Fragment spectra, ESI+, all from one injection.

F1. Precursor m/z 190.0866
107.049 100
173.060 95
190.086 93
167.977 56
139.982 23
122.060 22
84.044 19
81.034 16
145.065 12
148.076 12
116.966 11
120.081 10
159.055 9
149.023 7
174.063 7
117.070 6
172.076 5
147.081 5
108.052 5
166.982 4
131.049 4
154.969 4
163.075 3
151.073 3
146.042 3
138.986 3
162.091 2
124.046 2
The ion is C11H12NO2+. Confidence 0.94. Elutes at 2.9 min.
Peak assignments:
190.086 = C11H12NO2+ (precursor)
173.060 = C11H9O2+ (loss of NH3)
172.076 = C11H10NO+ (loss of H2O)
148.076 = C9H10NO+ (loss of C2H2O)
147.081 = C10H11O+ (loss of HNCO)
145.065 = C10H9O+ (loss of CH3NO)
131.049 = C9H7O+ (loss of C2H5NO)
122.060 = C7H8NO+ (loss of C4H4O)
120.081 = C8H10N+ (loss of C3H2O2)
117.070 = C9H9+ (loss of C2H3NO2)
107.049 = C7H7O+ (loss of C4H5NO)
84.044 = C4H6NO+
81.034 = C5H5O+

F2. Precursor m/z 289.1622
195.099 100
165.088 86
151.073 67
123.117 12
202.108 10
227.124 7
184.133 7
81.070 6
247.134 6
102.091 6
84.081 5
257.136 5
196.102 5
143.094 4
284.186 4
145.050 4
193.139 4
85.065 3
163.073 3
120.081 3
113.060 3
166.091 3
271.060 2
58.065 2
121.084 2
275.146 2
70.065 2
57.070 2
Likely formula C10H20N6O4 ([M+H]+, ion C10H21N6O4+). Confidence 0.92. Elutes at 3.1 min.
Structure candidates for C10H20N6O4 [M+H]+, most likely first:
COCN(CO)c1nc(N)nc(N(COC)COC)n1: 0.50
COCNc1nc(NCOC)nc(N(CO)COC)n1: 0.13
not listed: 0.37
Peak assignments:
257.136 = C9H17N6O3+ (loss of CH4O)
195.099 = C7H11N6O+ (loss of C3H10O3)
102.091 = C5H12NO+
84.081 = C5H10N+
81.070 = C6H9+

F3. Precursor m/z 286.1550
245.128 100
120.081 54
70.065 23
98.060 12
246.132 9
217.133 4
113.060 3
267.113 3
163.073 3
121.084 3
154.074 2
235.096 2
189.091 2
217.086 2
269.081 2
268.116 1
Best ion formula, uncertain: C16H20N3O2+. Confidence 0.79. Elutes at 3.1 min.
Peak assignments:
245.128 = C14H17N2O2+ (loss of C2H3N)
217.133 = C13H17N2O+ (loss of C3H3NO)
120.081 = C8H10N+
98.060 = C5H8NO+
70.065 = C4H8N+

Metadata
Mass spectrometer: Q Exactive
Sample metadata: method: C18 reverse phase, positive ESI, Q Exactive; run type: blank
Data set: Chemical and Genetic Fungal Diversity
Keywords: LCMS, ALTERNARIA
